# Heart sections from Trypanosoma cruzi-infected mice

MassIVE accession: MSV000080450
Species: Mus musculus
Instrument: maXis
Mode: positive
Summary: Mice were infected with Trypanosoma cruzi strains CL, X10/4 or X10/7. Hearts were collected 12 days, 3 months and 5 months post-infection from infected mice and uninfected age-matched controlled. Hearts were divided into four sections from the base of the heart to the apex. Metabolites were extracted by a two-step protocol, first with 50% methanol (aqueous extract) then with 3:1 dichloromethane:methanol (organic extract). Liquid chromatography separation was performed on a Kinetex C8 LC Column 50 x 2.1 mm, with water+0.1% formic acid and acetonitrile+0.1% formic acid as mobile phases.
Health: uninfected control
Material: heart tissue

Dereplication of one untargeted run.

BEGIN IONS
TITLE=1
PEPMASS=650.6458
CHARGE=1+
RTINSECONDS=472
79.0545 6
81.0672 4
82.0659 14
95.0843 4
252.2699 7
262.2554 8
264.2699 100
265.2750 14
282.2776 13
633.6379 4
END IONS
Cer 18:1;O2/24:0, C42H83NO3, [M+H]+; ceramide by its class-specific fragments.
Annotated peaks: m/z 79.0545 C6H7+; m/z 82.0659 C5H8N+; m/z 252.2699 C17H34N+; m/z 264.2699 C18H34N+; m/z 282.2776 C18H36NO+

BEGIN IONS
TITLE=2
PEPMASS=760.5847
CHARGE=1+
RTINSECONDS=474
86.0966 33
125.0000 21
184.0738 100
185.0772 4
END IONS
[M+H]+ of PC 34:1, C42H82NO8P (rule-based lipid annotation). Only the total of carbons and double bonds is known.
Annotated peaks: m/z 86.0966 C5H12N+

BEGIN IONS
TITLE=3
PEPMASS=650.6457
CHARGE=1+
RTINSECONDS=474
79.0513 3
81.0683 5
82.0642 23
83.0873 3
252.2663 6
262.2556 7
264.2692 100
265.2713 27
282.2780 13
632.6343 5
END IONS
ceramide; Cer 18:1;O2/24:0; C42H83NO3; [M+H]+. Double-bond positions are not determined.
Annotated peaks: m/z 82.0642 C5H8N+; m/z 264.2692 C18H34N+; m/z 282.2780 C18H36NO+; m/z 632.6343 C42H82NO2+ (loss of H2O)

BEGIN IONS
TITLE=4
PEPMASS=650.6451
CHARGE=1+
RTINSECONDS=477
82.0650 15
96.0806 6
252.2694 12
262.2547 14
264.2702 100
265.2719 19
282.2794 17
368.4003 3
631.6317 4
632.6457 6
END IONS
[M+H]+ of Cer 18:1;O2/24:0, C42H83NO3 (rule-based lipid annotation).
Annotated peaks: m/z 82.0650 C5H8N+; m/z 96.0806 C6H10N+; m/z 252.2694 C17H34N+; m/z 262.2547 C18H32N+; m/z 264.2702 C18H34N+; m/z 282.2794 C18H36NO+

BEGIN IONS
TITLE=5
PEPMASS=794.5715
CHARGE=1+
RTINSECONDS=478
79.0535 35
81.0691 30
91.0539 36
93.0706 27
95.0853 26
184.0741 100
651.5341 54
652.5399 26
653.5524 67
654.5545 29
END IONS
The ion is C45H81NO8P+. Likely class: Glycerophospholipids. Confidence 0.98.
Annotated peaks: m/z 79.0535 C6H7+; m/z 81.0691 C6H9+; m/z 91.0539 C7H7+; m/z 93.0706 C7H9+; m/z 95.0853 C7H11+; m/z 653.5524 C43H73O4+ (loss of C2H8NO4P)

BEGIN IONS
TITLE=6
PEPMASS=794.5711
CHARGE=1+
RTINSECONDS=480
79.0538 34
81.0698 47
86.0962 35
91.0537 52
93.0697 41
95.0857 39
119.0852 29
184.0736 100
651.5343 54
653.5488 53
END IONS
The ion is C45H81NO8P+. Likely class: Glycerophospholipids. Confidence 0.98.
Annotated peaks: m/z 79.0538 C6H7+; m/z 81.0698 C6H9+; m/z 86.0962 C5H12N+; m/z 91.0537 C7H7+; m/z 93.0697 C7H9+; m/z 95.0857 C7H11+; m/z 119.0852 C9H11+

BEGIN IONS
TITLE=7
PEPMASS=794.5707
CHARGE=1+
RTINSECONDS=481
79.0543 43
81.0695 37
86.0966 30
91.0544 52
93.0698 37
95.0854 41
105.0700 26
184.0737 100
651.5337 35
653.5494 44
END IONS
The ion is C45H81NO8P+. Likely class: Glycerophospholipids. Confidence 1.00.
Annotated peaks: m/z 79.0543 C6H7+; m/z 81.0695 C6H9+; m/z 86.0966 C5H12N+; m/z 91.0544 C7H7+; m/z 93.0698 C7H9+; m/z 95.0854 C7H11+; m/z 105.0700 C8H9+; m/z 653.5494 C43H73O4+ (loss of C2H8NO4P)

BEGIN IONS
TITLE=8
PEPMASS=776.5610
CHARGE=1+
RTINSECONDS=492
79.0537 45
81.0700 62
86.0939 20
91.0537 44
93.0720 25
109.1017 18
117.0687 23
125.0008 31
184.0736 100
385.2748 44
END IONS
The ion is C45H79NO7P+. Likely class: Glycerophospholipids. Confidence 1.00.
Annotated peaks: m/z 79.0537 C6H7+; m/z 81.0700 C6H9+; m/z 91.0537 C7H7+; m/z 109.1017 C8H13+; m/z 385.2748 C25H37O3+

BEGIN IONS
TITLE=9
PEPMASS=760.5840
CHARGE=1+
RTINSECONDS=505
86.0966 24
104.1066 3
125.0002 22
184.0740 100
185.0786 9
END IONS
Fragments are those of a phosphatidylcholine. Mass fits PC 34:1, C42H82NO8P, as [M+H]+.
Annotated peaks: m/z 86.0966 C5H12N+

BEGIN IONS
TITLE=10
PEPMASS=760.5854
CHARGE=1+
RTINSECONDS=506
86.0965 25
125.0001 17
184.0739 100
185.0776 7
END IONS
PC 34:1, C42H82NO8P, [M+H]+; phosphatidylcholine by its class-specific fragments.
Annotated peaks: m/z 86.0965 C5H12N+

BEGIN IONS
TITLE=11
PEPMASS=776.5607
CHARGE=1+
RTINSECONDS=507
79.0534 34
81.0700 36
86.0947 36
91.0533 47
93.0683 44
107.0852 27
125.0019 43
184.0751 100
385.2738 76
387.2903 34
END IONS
The ion is C45H79NO7P+. Likely class: Glycerophospholipids. Confidence 1.00.
Annotated peaks: m/z 79.0534 C6H7+; m/z 81.0700 C6H9+; m/z 91.0533 C7H7+; m/z 107.0852 C8H11+; m/z 387.2903 C25H39O3+

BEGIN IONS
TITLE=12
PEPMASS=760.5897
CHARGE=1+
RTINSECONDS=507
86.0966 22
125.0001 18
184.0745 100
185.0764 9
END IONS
The ion is C42H83NO8P+. Likely class: Glycerophospholipids. Confidence 0.99.
Annotated peaks: m/z 86.0966 C5H12N+

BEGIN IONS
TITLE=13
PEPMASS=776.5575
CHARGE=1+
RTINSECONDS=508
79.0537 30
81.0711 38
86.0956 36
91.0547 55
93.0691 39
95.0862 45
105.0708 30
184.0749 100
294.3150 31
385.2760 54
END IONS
The ion is C45H79NO7P+. Likely class: Glycerophospholipids. Confidence 1.00.
Annotated peaks: m/z 79.0537 C6H7+; m/z 86.0956 C5H12N+; m/z 91.0547 C7H7+; m/z 93.0691 C7H9+; m/z 95.0862 C7H11+; m/z 105.0708 C8H9+; m/z 294.3150 C20H40N+

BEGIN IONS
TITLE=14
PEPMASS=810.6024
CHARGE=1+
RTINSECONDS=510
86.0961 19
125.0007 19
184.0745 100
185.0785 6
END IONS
[M+H]+ of PC 38:4, C46H84NO8P (rule-based lipid annotation).
Annotated peaks: m/z 86.0961 C5H12N+

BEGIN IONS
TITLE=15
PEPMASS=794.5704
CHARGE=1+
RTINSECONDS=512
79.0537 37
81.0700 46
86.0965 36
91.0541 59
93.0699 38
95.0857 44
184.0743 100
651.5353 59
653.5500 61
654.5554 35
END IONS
The ion is C45H81NO8P+. Likely class: Glycerophospholipids. Confidence 0.98.
Annotated peaks: m/z 79.0537 C6H7+; m/z 81.0700 C6H9+; m/z 86.0965 C5H12N+; m/z 91.0541 C7H7+; m/z 93.0699 C7H9+; m/z 95.0857 C7H11+; m/z 653.5500 C43H73O4+ (loss of C2H8NO4P); m/z 654.5554 C39H77NO4P+ (loss of C6H4O4)

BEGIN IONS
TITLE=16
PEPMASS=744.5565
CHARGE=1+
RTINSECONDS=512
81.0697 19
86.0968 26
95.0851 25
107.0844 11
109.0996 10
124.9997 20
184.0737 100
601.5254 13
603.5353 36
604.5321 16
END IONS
The ion is C41H79NO8P+. Likely class: Glycerophospholipids. Confidence 0.99.
Annotated peaks: m/z 81.0697 C6H9+; m/z 86.0968 C5H12N+; m/z 95.0851 C7H11+; m/z 107.0844 C8H11+; m/z 603.5353 C39H71O4+ (loss of C2H8NO4P); m/z 604.5321 C38H70NO4+ (loss of C3H9O4P)

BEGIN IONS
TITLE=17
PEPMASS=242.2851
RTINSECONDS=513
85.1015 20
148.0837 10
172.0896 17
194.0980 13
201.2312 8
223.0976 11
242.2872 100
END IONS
Unassigned.

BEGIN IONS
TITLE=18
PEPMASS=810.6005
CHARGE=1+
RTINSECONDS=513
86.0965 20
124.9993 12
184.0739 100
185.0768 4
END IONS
C46H85NO8P+; most likely C46H84NO8P as [M+H]+. No structure assigned. Likely class: Glycerophospholipids. Confidence 0.94.
Annotated peaks: m/z 86.0965 C5H12N+

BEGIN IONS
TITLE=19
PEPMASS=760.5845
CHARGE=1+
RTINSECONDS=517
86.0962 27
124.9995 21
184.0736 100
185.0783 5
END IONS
Lipid: PC 34:1 (C42H82NO8P, [M+H]+).
Annotated peaks: m/z 86.0962 C5H12N+

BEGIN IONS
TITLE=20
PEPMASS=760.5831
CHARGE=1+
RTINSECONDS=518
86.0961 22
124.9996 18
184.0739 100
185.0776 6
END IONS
phosphatidylcholine; PC 34:1; C42H82NO8P; [M+H]+.
Annotated peaks: m/z 86.0961 C5H12N+

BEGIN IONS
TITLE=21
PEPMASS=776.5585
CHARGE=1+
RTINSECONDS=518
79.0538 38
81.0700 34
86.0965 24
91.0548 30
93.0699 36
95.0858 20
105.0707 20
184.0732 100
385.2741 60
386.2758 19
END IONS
The ion is C45H79NO7P+. Confidence 1.00.
Annotated peaks: m/z 79.0538 C6H7+; m/z 81.0700 C6H9+; m/z 86.0965 C5H12N+; m/z 91.0548 C7H7+; m/z 93.0699 C7H9+; m/z 95.0858 C7H11+; m/z 105.0707 C8H9+

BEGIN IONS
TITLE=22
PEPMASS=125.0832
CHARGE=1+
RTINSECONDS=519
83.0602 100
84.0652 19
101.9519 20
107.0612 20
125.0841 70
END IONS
The ion is C5H9N4+. May be an in-source fragment. Confidence 0.92.
Annotated peaks: m/z 83.0602 C4H7N2+ (loss of CH2N2)

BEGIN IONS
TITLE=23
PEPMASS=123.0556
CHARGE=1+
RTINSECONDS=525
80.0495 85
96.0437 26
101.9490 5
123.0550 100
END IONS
C6H7N2O+; most likely C6H6N2O as [M+H]+. No structure assigned. Confidence 0.95.
Possible structures for C6H6N2O [M+H]+ (probability): Nicotinamide, NC(=O)c1cccnc1, p=0.48; Isonicotinamide, NC(=O)c1ccncc1, p=0.21; none of these, p=0.31
Annotated peaks: m/z 80.0495 C5H6N+ (loss of HNCO); m/z 96.0437 C5H6NO+ (loss of HCN); m/z 123.0550 C6H7N2O+ precursor

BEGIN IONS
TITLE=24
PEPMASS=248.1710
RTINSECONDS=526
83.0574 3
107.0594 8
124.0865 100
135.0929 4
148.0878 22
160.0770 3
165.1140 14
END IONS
No annotation.

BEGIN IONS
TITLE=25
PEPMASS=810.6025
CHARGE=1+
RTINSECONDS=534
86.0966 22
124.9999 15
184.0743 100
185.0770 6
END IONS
[M+H]+ of PC 38:4, C46H84NO8P (rule-based lipid annotation).
Annotated peaks: m/z 86.0966 C5H12N+

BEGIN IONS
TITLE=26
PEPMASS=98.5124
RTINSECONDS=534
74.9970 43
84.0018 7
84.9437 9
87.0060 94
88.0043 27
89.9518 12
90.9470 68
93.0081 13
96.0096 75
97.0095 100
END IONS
No annotation.

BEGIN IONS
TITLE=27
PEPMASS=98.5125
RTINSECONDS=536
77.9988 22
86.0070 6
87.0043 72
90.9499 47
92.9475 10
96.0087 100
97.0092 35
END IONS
Not annotated.

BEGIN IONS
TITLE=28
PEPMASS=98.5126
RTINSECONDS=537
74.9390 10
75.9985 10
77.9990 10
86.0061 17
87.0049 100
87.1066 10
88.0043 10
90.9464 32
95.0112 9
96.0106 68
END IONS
Unassigned.

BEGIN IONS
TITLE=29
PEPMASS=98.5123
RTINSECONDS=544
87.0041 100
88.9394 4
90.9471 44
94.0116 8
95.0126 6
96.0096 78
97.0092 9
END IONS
Unknown.

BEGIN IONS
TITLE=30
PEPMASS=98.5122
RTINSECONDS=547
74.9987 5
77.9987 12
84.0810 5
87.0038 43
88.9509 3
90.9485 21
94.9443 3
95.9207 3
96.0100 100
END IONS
Unknown.

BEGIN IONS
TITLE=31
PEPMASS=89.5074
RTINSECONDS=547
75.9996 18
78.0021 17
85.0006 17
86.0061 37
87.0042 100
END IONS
Unassigned.

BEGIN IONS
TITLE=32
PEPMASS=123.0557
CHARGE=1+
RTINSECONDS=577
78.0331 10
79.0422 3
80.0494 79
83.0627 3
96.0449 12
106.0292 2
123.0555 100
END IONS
Nicotinamide, NC(=O)c1cccnc1; C6H6N2O, [M+H]+. No standard was run. Likely class: Pyridines and derivatives. Confidence 0.90.
Possible structures for C6H6N2O [M+H]+ (probability): Nicotinamide, NC(=O)c1cccnc1, p=0.90; none of these, p=0.10
Annotated peaks: m/z 78.0331 C5H4N+ (loss of CH3NO); m/z 80.0494 C5H6N+ (loss of HNCO); m/z 96.0449 C5H6NO+ (loss of HCN); m/z 123.0555 C6H7N2O+ precursor

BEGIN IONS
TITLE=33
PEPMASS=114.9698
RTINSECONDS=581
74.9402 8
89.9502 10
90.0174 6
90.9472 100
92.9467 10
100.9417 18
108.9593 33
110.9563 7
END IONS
Not annotated.

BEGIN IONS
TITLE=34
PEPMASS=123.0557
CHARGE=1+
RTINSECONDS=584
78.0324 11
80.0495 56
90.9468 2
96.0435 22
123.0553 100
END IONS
Nicotinamide, NC(=O)c1cccnc1; C6H6N2O, [M+H]+. No standard was run. Likely class: Pyridines and derivatives. Confidence 0.90.
Possible structures for C6H6N2O [M+H]+ (probability): Nicotinamide, NC(=O)c1cccnc1, p=0.90; none of these, p=0.10
Annotated peaks: m/z 80.0495 C5H6N+ (loss of HNCO); m/z 96.0435 C5H6NO+ (loss of HCN); m/z 123.0553 C6H7N2O+ precursor

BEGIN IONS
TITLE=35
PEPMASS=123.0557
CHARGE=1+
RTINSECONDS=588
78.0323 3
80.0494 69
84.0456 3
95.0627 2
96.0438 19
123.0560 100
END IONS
[M+H]+, C6H6N2O, N=C(O)c1cccnc1, Nicotinamide [level 2] The isomer Isonicotinamide (NC(=O)c1ccncc1) fits about as well. Belongs to Organoheterocyclic compounds / Pyridines and derivatives.
Annotated peaks: m/z 80.0494 C5H6N+ (loss of HNCO); m/z 96.0438 C5H6NO+ (loss of HCN); m/z 123.0560 C6H7N2O+ precursor

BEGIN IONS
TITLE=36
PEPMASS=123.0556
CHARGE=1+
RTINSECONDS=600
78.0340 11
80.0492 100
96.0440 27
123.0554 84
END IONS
Nicotinamide, NC(=O)c1cccnc1; C6H6N2O, [M+H]+. No standard was run. Likely class: Pyridines and derivatives. Confidence 0.91.
Possible structures for C6H6N2O [M+H]+ (probability): Nicotinamide, NC(=O)c1cccnc1, p=0.91; none of these, p=0.09
Annotated peaks: m/z 78.0340 C5H4N+ (loss of CH3NO); m/z 80.0492 C5H6N+ (loss of HNCO); m/z 96.0440 C5H6NO+ (loss of HCN); m/z 123.0554 C6H7N2O+ precursor

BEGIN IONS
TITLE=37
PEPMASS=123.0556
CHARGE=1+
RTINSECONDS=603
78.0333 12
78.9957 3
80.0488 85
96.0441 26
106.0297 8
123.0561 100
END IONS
Nicotinamide, NC(=O)c1cccnc1; C6H6N2O, [M+H]+. No standard was run. Confidence 0.90.
Possible structures for C6H6N2O [M+H]+ (probability): Nicotinamide, NC(=O)c1cccnc1, p=0.90; none of these, p=0.10
Annotated peaks: m/z 78.0333 C5H4N+ (loss of CH3NO); m/z 80.0488 C5H6N+ (loss of HNCO); m/z 96.0441 C5H6NO+ (loss of HCN); m/z 106.0297 C6H4NO+ (loss of NH3); m/z 123.0561 C6H7N2O+ precursor

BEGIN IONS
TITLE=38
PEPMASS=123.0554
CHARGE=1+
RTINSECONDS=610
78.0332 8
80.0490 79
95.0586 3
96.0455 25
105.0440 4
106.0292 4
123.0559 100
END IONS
Nicotinamide, NC(=O)c1cccnc1; C6H6N2O, [M+H]+. No standard was run. Likely class: Pyridines and derivatives. Confidence 0.90.
Possible structures for C6H6N2O [M+H]+ (probability): Nicotinamide, NC(=O)c1cccnc1, p=0.90; none of these, p=0.10
Annotated peaks: m/z 78.0332 C5H4N+ (loss of CH3NO); m/z 80.0490 C5H6N+ (loss of HNCO); m/z 96.0455 C5H6NO+ (loss of HCN); m/z 105.0440 C6H5N2+ (loss of H2O); m/z 106.0292 C6H4NO+ (loss of NH3); m/z 123.0559 C6H7N2O+ precursor
